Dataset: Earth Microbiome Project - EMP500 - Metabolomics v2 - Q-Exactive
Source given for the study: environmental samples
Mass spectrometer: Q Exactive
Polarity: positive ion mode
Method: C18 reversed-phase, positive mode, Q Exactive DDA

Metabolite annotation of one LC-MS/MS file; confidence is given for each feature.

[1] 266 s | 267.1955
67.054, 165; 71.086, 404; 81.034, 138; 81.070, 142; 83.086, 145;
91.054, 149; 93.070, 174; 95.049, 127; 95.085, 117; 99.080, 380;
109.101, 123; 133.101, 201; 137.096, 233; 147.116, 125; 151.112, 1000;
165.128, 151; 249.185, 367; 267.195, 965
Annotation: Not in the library, but it fragments like FA 18:3;O offset by -28.0313 = -C2H4. That gives C16H26O3 ([M+H]+). Reads as C2H4 fewer (chain two carbons shorter). Treat the relationship as a lead only.
Peak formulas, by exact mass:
  267.195 = precursor
  249.185 = C16H25O2+ (loss of H2O)
  165.128 = C11H17O+
  151.112 = C10H15O+
  147.116 = C11H15+
  137.096 = C9H13O+
  133.101 = C10H13+
  109.101 = C8H13+
  99.080 = C6H11O+
  95.085 = C7H11+
  95.049 = C6H7O+
  93.070 = C7H9+
  91.054 = C7H7+
  83.086 = C6H11+
  81.070 = C6H9+
  81.034 = C5H5O+
  71.086 = C5H11+
  67.054 = C5H7+

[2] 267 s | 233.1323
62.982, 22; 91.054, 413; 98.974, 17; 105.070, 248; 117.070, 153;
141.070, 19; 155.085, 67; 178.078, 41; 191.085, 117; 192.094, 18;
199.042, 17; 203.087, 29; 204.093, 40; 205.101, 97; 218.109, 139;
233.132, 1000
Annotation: Ion formula C18H17+; adduct and structure open.
Peak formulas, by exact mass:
  233.132 = precursor
  218.109 = C17H14+•
  205.101 = C16H13+ (loss of C2H4)
  191.085 = C15H11+ (loss of C3H6)
  155.085 = C12H11+ (loss of C6H6)
  141.070 = C11H9+ (loss of C7H8)
  117.070 = C9H9+
  105.070 = C8H9+
  91.054 = C7H7+

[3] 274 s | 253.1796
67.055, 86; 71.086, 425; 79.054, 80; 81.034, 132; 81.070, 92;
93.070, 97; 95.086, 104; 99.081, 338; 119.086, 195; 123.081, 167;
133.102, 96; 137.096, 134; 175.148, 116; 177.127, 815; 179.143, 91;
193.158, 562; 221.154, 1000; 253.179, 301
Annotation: C15H25O3+; most likely C15H24O3 as [M+H]+. No structure assigned.
Peak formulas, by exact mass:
  253.179 = precursor
  221.154 = C14H21O2+ (loss of CH4O)
  193.158 = C13H21O+ (loss of C2H4O2)
  179.143 = C12H19O+ (loss of C3H6O2)
  177.127 = C12H17O+ (loss of C3H8O2)
  175.148 = C13H19+ (loss of C2H6O3)
  137.096 = C9H13O+
  133.102 = C10H13+
  123.081 = C8H11O+
  119.086 = C9H11+
  99.081 = C6H11O+
  95.086 = C7H11+
  93.070 = C7H9+
  81.070 = C6H9+
  81.034 = C5H5O+
  79.054 = C6H7+
  71.086 = C5H11+
  67.055 = C5H7+

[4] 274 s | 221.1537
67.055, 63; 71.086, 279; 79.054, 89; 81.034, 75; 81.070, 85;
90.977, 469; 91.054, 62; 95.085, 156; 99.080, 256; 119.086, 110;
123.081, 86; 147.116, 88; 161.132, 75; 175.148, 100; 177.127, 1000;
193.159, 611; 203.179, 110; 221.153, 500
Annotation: Ion formula C14H21O2+; adduct and structure open.
Peak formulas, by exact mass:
  221.153 = precursor
  193.159 = C13H21O+ (loss of CO)
  177.127 = C12H17O+ (loss of C2H4O)
  175.148 = C13H19+ (loss of CH2O2)
  161.132 = C12H17+ (loss of C2H4O2)
  147.116 = C11H15+ (loss of C3H6O2)
  123.081 = C8H11O+ (loss of C6H10O)
  119.086 = C9H11+
  99.080 = C6H11O+
  95.085 = C7H11+
  91.054 = C7H7+
  81.070 = C6H9+
  81.034 = C5H5O+
  79.054 = C6H7+
  71.086 = C5H11+
  67.055 = C5H7+

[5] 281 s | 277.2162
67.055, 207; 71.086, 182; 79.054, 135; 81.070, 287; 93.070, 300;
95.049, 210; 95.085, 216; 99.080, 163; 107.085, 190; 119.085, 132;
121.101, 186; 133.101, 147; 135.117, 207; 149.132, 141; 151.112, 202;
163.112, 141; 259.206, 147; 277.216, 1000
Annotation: Ion formula C18H29O2+; adduct and structure open.
Peak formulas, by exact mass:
  277.216 = precursor
  259.206 = C18H27O+ (loss of H2O)
  163.112 = C11H15O+
  151.112 = C10H15O+
  149.132 = C11H17+
  135.117 = C10H15+
  133.101 = C10H13+
  121.101 = C9H13+
  119.085 = C9H11+
  107.085 = C8H11+
  99.080 = C6H11O+
  95.085 = C7H11+
  95.049 = C6H7O+
  93.070 = C7H9+
  81.070 = C6H9+
  79.054 = C6H7+
  71.086 = C5H11+
  67.055 = C5H7+

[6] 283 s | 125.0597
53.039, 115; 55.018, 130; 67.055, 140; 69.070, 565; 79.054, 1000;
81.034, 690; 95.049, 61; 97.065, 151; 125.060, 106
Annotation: Ion formula C7H9O2+; adduct and structure open.
Peak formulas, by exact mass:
  125.060 = precursor
  97.065 = C6H9O+ (loss of CO)
  95.049 = C6H7O+ (loss of CH2O)
  81.034 = C5H5O+ (loss of C2H4O)
  79.054 = C6H7+ (loss of CH2O2)
  69.070 = C5H9+ (loss of C2O2)
  67.055 = C5H7+ (loss of C2H2O2)
  55.018 = C3H3O+ (loss of C4H6O)
  53.039 = C4H5+ (loss of C3H4O2)

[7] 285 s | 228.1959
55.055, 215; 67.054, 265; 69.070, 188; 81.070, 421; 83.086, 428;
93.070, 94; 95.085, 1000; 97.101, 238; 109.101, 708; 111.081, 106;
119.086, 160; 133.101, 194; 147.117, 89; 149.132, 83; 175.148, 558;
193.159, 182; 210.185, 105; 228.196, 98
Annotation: Ion formula C13H26NO2+; adduct and structure open.
Peak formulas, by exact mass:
  228.196 = precursor
  210.185 = C13H24NO+ (loss of H2O)
  193.159 = C13H21O+ (loss of H2O + NH3)
  175.148 = C13H19+ (loss of 2 H2O + NH3)
  149.132 = C11H17+ (loss of C2H9NO2)
  147.117 = C11H15+ (loss of C2H11NO2)
  133.101 = C10H13+ (loss of C3H13NO2)
  119.086 = C9H11+
  111.081 = C7H11O+
  109.101 = C8H13+
  97.101 = C7H13+
  95.085 = C7H11+
  93.070 = C7H9+
  83.086 = C6H11+
  81.070 = C6H9+
  69.070 = C5H9+
  67.054 = C5H7+
  55.055 = C4H7+

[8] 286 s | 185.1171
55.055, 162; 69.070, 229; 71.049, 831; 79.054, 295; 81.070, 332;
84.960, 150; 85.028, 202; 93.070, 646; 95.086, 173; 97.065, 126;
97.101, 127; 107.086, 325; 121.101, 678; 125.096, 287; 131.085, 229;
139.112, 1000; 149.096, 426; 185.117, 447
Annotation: Ion formula C10H17O3+; adduct and structure open.
Peak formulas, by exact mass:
  185.117 = precursor
  149.096 = C10H13O+ (loss of 2 H2O)
  139.112 = C9H15O+ (loss of CH2O2)
  131.085 = C10H11+ (loss of 3 H2O)
  125.096 = C8H13O+ (loss of C2H4O2)
  121.101 = C9H13+ (loss of CH2O2 + H2O)
  107.086 = C8H11+ (loss of C2H6O3)
  97.101 = C7H13+ (loss of C3H4O3)
  97.065 = C6H9O+ (loss of C4H8O2)
  95.086 = C7H11+ (loss of C3H6O3)
  93.070 = C7H9+ (loss of C3H8O3)
  85.028 = C4H5O2+
  81.070 = C6H9+
  79.054 = C6H7+
  71.049 = C4H7O+
  69.070 = C5H9+
  55.055 = C4H7+
